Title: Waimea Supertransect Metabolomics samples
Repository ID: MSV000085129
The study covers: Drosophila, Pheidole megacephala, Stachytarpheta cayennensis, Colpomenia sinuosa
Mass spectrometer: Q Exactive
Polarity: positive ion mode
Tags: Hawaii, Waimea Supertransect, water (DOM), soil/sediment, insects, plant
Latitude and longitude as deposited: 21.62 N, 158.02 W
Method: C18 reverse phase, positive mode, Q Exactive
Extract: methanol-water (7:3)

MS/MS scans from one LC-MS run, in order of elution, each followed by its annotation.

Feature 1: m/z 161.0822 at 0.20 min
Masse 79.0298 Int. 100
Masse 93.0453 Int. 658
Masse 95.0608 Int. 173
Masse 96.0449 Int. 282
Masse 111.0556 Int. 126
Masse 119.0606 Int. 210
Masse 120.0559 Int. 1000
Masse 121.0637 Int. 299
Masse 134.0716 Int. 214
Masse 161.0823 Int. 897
Fragment formulas: 134.0716 C7H8N3+, 120.0559 C6H6N3+, 93.0453 C5H5N2+. The ion is C8H9N4+. Confidence 1.00.

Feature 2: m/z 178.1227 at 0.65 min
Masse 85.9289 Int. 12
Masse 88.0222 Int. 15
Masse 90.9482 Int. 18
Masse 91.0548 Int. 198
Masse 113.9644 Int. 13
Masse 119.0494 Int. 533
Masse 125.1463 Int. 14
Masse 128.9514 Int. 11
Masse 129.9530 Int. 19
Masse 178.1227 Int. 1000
Fragments: 119.0494 C8H7O+, 91.0548 C7H7+. The ion is C11H16NO+. Confidence 1.00.
Candidates for C11H16NO [M]+, with the chance of each: trimethyl(phenacyl)azanium, C[N+](C)(C)CC(=O)c1ccccc1 (51%); other (49%)

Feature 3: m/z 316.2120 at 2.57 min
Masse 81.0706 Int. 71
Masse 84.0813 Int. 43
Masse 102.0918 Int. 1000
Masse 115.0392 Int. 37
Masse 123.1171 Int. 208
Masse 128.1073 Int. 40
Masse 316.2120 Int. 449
Peaks explained: 123.1171 C9H15+, 102.0918 C5H12NO+. Ion C16H30NO5+, likely [M+H]+ of C16H29NO5; structure open. Confidence 0.91.
Candidates for C16H29NO5 [M+H]+, with the chance of each: COC(=O)CCC(=O)OCCN1C(C)(C)CC(O)CC1(C)C (11%); CC1(C)CC(OC(=O)CCCC(=O)O)CC(C)(C)N1CCO (in silico) (3%); COC(=O)CCC(=O)OC1CC(C)(C)N(CCO)C(C)(C)C1 (in silico) (3%); other (83%)

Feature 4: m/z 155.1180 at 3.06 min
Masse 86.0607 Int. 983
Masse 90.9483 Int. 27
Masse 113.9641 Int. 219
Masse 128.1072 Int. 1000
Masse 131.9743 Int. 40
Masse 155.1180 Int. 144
Assigned ions: 128.1072 C7H14NO+, 86.0607 C4H8NO+. Ion C8H15N2O+, likely [M+H]+ of C8H14N2O; structure open. Confidence 0.90.
Candidates for C8H14N2O [M+H]+, with the chance of each: 4-propan-2-ylmorpholine-3-carbonitrile, CC(C)N1CCOCC1C#N (14%); 2-methyl-2-morpholin-4-ylpropanenitrile, CC(C)(C#N)N1CCOCC1 (3%); other (83%)

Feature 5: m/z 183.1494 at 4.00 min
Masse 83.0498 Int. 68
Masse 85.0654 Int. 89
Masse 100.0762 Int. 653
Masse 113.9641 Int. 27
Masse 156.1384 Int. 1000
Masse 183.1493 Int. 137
Fragments: 156.1384 C9H18NO+, 100.0762 C5H10NO+. The ion is C10H19N2O+. Confidence 0.99.

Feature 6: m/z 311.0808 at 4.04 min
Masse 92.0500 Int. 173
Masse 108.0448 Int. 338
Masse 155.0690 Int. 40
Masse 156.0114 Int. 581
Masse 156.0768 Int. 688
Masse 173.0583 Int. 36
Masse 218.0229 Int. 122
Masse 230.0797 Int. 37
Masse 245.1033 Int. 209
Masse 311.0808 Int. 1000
Fragment formulas: 245.1033 C12H13N4O2+, 218.0229 C6H8N3O4S+, 156.0768 C6H10N3O2+, 156.0114 C6H6NO2S+, 108.0448 C6H6NO+, 92.0500 C6H6N+. [M+H]+, C12H14N4O4S, COc1cc(NS(=O)(=O)c2ccc(N)cc2)nc(OC)n1, Sulfadimethoxine [level 2]

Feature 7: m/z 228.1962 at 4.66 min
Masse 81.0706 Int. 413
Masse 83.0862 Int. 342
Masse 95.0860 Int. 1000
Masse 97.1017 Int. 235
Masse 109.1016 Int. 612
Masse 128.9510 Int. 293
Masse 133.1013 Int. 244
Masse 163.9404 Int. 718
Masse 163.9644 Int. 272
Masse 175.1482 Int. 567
The ion is C13H26NO2+. Confidence 1.00.

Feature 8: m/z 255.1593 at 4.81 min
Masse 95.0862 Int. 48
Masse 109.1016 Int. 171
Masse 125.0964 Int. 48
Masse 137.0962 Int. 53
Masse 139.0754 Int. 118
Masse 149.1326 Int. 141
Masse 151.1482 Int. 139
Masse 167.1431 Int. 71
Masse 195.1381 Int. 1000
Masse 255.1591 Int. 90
Fragments: 195.1381 C12H19O2+, 151.1482 C11H19+, 149.1326 C11H17+, 109.1016 C8H13+. The ion is C14H23O4+. Confidence 0.99.

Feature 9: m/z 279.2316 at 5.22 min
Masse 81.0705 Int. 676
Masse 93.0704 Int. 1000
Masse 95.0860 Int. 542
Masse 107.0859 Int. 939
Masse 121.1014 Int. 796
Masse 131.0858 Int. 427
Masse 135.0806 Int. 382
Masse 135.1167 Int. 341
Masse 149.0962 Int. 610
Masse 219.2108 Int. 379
Fragments: 107.0859 C8H11+, 93.0704 C7H9+. The ion is C18H31O2+. Confidence 1.00.

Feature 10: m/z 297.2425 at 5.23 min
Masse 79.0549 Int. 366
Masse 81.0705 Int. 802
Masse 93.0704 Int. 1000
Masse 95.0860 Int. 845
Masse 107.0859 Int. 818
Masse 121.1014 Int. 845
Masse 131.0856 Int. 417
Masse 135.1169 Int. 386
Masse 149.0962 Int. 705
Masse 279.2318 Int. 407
Main product ions: 121.1014 C9H13+, 95.0860 C7H11+, 93.0704 C7H9+. The ion is C18H33O3+. Confidence 1.00.

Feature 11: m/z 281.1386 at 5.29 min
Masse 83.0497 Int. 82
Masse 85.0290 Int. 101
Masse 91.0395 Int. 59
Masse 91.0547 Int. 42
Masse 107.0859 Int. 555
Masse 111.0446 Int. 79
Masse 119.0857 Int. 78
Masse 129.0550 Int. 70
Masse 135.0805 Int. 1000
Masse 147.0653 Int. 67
Assigned ions: 135.0805 C9H11O+, 107.0859 C8H11+. The ion is C15H21O5+. Confidence 0.99.
Candidates for C15H22O6 [M+H-H2O]+, with the chance of each: Cc1ccc(C2OC(CO)C(O)C(C(O)CO)O2)cc1C (9%); Cc1ccc(C2OCC(O)C(C(O)C(O)CO)O2)c(C)c1 (5%); other (86%)

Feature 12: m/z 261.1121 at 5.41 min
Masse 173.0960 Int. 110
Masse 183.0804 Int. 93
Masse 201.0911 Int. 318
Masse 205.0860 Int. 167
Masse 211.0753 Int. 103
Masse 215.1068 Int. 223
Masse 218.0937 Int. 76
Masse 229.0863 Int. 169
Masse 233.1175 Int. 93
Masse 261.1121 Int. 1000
Assigned ions: 215.1068 C14H15O2+, 201.0911 C13H13O2+. The ion is C15H17O4+. Confidence 0.99.

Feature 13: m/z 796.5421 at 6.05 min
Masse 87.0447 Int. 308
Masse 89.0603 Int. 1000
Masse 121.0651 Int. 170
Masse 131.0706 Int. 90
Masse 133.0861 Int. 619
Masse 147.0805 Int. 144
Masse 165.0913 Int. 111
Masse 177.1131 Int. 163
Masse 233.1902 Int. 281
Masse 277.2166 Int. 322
Ion C40H78NO14+, likely [M+NH4]+ of C40H74O14; structure open. Class: Benzene and substituted derivatives. Confidence 0.96.
Candidates for C40H74O14 [M+NH4]+, with the chance of each: Triton X-100.13, CC(C)(C)CC(C)(C)c1ccc(OCCOCCOCCOCCOCCOCCOCCOCCOCCOCCOCCOCCOCCO)cc1 (48%); CCCCCCCCc1ccc(OCCOCCOCCOCCOCCOCCOCCOCCOCCOCCOCCOCCOCCO)cc1 (15%); other (37%)

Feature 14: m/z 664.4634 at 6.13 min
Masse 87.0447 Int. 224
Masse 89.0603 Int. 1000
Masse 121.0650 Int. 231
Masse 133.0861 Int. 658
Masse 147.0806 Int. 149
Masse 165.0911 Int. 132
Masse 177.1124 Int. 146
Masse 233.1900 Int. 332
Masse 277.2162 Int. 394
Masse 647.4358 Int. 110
Peaks explained: 277.2162 C18H29O2+, 133.0861 C6H13O3+, 121.0650 C8H9O+, 89.0603 C4H9O2+. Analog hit: Nonoxynol-9 | CCCCCCCCCc1ccc(OCCOCCOCCOCCOCCOCCOCCOCCOCCO)cc1 | [M+NH4]+ | delta +30.0106 | +CH2O. That gives C34H62O11 ([M+NH4]+). The link is tentative.

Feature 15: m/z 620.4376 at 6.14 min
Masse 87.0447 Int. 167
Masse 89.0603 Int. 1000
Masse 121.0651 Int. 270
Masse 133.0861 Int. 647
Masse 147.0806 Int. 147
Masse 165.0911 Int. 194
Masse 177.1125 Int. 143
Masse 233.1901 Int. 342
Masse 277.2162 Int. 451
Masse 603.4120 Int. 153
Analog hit: Nonoxynol-9 | CCCCCCCCCc1ccc(OCCOCCOCCOCCOCCOCCOCCOCCOCCO)cc1 | [M+NH4]+ | delta -14.0157 | -CH2. Ion C32H62NO10+, neutral C32H58O10. Reads as one CH2 fewer (demethylated form or lower homolog). The scaffold is a hypothesis.

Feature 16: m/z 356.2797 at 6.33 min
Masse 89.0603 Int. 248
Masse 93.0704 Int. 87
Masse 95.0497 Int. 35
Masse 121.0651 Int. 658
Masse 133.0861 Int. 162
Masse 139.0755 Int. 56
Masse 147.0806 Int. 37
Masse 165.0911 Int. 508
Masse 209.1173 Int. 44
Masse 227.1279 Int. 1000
Fragment formulas: 227.1279 C12H19O4+, 165.0911 C10H13O2+, 139.0755 C8H11O2+, 121.0651 C8H9O+, 93.0704 C7H9+. The ion is C20H38NO4+. Confidence 1.00.

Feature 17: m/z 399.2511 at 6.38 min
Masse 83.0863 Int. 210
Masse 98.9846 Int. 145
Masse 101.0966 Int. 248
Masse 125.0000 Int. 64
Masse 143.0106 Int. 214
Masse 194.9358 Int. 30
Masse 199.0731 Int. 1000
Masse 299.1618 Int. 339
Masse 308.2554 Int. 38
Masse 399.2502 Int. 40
Assigned ions: 299.1618 C12H28O6P+, 199.0731 C6H16O5P+, 143.0106 C2H8O5P+, 101.0966 C6H13O+, 98.9846 H4O4P+, 83.0863 C6H11+. C18H39O7P, seen as [M+H]+. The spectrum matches Tri(butoxyethyl)phosphate, CCCCOCCOP(=O)(OCCOCCCC)OCCOCCCC (MSI level 2).

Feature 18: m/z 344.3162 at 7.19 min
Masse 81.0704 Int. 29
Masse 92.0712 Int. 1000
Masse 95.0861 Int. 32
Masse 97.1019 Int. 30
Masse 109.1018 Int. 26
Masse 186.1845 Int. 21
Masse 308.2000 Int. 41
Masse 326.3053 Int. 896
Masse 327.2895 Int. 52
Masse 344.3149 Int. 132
Main product ions: 327.2895 C20H39O3+, 92.0712 C3H10NO2+. Ion C20H42NO3+, likely [M+H]+ of C20H41NO3; structure open. Confidence 0.94.

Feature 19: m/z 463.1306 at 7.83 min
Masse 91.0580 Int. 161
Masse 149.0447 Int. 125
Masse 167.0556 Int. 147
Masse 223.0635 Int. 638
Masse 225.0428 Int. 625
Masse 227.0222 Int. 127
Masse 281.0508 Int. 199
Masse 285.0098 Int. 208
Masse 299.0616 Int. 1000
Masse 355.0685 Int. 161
C23H25F3N2O5S, [M+H-2H2O]+, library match (level 2). SMILES c1ccc(S(=O)(=O)N2C(C)CN(c3ccc(OC(F)(F)F)cc3)CC2C)c2c1CC(C(=O)O)C2

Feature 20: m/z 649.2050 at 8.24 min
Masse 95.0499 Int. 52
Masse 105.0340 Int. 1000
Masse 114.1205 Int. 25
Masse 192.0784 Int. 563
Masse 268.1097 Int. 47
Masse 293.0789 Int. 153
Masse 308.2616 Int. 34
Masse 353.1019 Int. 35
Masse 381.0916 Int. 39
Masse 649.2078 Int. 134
Unknown.

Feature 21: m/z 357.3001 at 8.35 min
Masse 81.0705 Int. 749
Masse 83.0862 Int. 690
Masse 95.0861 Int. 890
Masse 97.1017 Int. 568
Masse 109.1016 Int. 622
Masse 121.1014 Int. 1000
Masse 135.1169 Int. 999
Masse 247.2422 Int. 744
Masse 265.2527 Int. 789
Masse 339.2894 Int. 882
Main product ions: 135.1169 C10H15+, 121.1014 C9H13+. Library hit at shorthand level: MG 18:1 | C21H40O4 | [M+H]+.

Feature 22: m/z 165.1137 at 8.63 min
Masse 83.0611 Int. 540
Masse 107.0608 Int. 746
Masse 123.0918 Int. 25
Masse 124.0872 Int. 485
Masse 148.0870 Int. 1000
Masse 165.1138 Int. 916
Fragments: 148.0870 C8H10N3+, 124.0872 C6H10N3+, 107.0608 C6H7N2+, 83.0611 C4H7N2+. The ion is C8H13N4+. Confidence 1.00.

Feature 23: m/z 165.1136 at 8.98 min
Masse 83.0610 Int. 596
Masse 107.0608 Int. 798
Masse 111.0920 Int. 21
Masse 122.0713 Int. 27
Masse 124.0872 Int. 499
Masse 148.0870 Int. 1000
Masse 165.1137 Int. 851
Fragments: 148.0870 C8H10N3+, 107.0608 C6H7N2+. The ion is C8H13N4+. Confidence 1.00.

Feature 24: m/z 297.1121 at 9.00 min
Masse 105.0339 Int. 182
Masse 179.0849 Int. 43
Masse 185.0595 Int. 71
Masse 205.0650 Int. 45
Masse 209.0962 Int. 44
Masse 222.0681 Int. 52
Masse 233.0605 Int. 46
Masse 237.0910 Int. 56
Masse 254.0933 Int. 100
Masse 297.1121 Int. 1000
Ion C18H17O4+, likely [M+H]+ of C18H16O4; structure open. Confidence 0.91.

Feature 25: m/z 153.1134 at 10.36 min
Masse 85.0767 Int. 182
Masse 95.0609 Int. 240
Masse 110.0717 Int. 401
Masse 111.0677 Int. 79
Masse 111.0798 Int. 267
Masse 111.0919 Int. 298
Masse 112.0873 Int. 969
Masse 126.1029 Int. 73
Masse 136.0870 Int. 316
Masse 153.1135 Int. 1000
Fragment formulas: 136.0870 C7H10N3+, 112.0873 C5H10N3+, 111.0919 C6H11N2+, 110.0717 C5H8N3+, 95.0609 C5H7N2+, 85.0767 C4H9N2+. The ion is C7H13N4+. Confidence 1.00.

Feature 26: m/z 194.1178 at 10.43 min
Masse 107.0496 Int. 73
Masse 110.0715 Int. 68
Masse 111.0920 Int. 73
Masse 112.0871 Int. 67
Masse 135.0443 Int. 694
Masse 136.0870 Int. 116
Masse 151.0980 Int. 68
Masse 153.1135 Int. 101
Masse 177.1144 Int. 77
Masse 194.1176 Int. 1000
The ion is C11H16NO2+. Confidence 0.90.

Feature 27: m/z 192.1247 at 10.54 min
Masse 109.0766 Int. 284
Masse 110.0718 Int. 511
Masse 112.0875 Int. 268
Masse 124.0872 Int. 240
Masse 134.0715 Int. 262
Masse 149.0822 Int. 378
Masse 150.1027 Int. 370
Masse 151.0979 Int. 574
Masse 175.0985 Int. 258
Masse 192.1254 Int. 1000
Assigned ions: 151.0979 C7H11N4+, 110.0718 C5H8N3+. The ion is C9H14N5+. Confidence 0.96.

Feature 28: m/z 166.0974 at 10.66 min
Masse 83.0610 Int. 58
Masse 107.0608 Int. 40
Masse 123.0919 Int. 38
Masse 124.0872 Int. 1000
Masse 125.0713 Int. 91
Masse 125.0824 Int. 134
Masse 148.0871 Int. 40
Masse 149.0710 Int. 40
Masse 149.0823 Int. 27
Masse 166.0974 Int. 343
Fragment formulas: 125.0713 C6H9N2O+, 124.0872 C6H10N3+, 83.0610 C4H7N2+. Ion C8H12N3O+, likely [M+H]+ of C8H11N3O; structure open. Confidence 0.88.
Candidates for C8H11N3O [M+H]+, with the chance of each: N-(2,5-dimethylpyrimidin-4-yl)acetamide, CC(=O)Nc1nc(C)ncc1C (in silico) (9%); CC(=O)Nc1cnc(C)nc1C (in silico) (4%); CC(=O)Nc1nc(C)cnc1C (in silico) (4%); other (83%)

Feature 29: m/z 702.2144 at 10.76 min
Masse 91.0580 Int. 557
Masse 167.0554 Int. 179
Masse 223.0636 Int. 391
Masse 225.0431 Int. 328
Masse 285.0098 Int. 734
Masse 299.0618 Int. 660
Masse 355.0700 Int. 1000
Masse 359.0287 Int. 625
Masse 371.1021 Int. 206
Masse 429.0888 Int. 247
Unassigned.

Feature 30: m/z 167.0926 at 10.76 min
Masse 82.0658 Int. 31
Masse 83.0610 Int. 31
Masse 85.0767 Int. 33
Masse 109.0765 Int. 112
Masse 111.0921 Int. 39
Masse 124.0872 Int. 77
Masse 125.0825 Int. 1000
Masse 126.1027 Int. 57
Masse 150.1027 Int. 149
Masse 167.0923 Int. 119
Main product ions: 125.0825 C5H9N4+, 109.0765 C6H9N2+. Ion C7H11N4O+, likely [M+H]+ of C7H10N4O; structure open. Confidence 0.90.
Candidates for C7H10N4O [M+H]+, with the chance of each: CC(=O)Nc1nc(C)nc(C)n1 (in silico) (9%); CC(=O)Nc1nnc(C)c(C)n1 (in silico) (5%); N-(4-amino-2-methylpyrimidin-5-yl)acetamide, CC(=O)Nc1cnc(C)nc1N (4%); other (82%)

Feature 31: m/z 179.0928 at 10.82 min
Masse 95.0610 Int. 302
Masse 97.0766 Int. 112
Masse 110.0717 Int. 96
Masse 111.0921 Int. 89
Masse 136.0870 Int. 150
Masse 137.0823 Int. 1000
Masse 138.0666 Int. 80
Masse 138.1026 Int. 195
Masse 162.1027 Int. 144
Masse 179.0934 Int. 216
Fragments: 137.0823 C6H9N4+, 95.0610 C5H7N2+. The ion is C8H11N4O+. Confidence 0.96.

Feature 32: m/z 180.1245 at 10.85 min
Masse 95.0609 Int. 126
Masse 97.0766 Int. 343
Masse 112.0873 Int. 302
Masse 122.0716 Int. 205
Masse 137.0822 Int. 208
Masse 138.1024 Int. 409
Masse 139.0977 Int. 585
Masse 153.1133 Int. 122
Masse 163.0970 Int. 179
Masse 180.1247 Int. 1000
Assigned ions: 139.0977 C6H11N4+, 138.1024 C7H12N3+, 112.0873 C5H10N3+, 97.0766 C5H9N2+. The ion is C8H14N5+. Confidence 0.99.

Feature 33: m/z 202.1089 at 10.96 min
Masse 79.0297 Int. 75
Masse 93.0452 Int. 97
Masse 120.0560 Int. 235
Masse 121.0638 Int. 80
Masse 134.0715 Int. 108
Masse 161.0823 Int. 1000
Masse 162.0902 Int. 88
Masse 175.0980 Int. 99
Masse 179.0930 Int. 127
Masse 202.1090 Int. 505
Assigned ions: 161.0823 C8H9N4+, 134.0715 C7H8N3+, 120.0560 C6H6N3+. The ion is C10H12N5+. Confidence 0.99.

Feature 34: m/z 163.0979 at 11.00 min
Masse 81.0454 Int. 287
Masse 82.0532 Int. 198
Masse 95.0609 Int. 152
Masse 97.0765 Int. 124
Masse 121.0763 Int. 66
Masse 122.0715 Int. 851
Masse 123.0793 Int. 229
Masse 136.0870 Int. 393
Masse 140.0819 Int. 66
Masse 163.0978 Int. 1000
Peaks explained: 136.0870 C7H10N3+, 122.0715 C6H8N3+, 121.0763 C7H9N2+, 97.0765 C5H9N2+, 95.0609 C5H7N2+, 81.0454 C4H5N2+. The ion is C8H11N4+. Confidence 1.00.

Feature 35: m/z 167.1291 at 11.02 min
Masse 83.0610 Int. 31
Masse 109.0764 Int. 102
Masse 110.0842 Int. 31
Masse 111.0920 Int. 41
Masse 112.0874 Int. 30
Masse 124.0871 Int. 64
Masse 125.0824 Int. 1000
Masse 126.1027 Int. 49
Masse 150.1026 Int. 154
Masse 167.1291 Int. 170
Assigned ions: 150.1026 C8H12N3+, 126.1027 C6H12N3+, 125.0824 C5H9N4+, 124.0871 C6H10N3+, 111.0920 C6H11N2+, 109.0764 C6H9N2+. The ion is C8H15N4+. Confidence 1.00.

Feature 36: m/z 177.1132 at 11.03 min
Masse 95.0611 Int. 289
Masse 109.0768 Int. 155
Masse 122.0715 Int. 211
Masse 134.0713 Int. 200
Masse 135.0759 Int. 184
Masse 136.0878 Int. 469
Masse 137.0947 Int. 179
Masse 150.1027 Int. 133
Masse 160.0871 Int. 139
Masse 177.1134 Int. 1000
Fragment formulas: 160.0871 C9H10N3+, 136.0878 C7H10N3+, 134.0713 C7H8N3+, 122.0715 C6H8N3+, 109.0768 C6H9N2+, 95.0611 C5H7N2+. The ion is C9H13N4+. Confidence 1.00.

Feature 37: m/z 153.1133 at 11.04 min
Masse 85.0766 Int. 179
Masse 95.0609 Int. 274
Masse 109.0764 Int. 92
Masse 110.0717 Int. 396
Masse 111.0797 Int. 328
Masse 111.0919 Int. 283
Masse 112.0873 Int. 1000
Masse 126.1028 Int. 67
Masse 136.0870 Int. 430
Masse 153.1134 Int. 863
Fragment formulas: 136.0870 C7H10N3+, 112.0873 C5H10N3+. The ion is C7H13N4+. Confidence 1.00.

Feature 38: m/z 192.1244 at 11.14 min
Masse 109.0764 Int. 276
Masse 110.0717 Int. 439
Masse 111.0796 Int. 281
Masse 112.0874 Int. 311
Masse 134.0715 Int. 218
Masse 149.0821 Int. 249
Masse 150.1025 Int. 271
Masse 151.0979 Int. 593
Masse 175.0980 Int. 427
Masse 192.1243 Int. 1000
Assigned ions: 175.0980 C9H11N4+, 151.0979 C7H11N4+, 150.1025 C8H12N3+, 112.0874 C5H10N3+, 110.0717 C5H8N3+, 109.0764 C6H9N2+. The ion is C9H14N5+. Confidence 1.00.
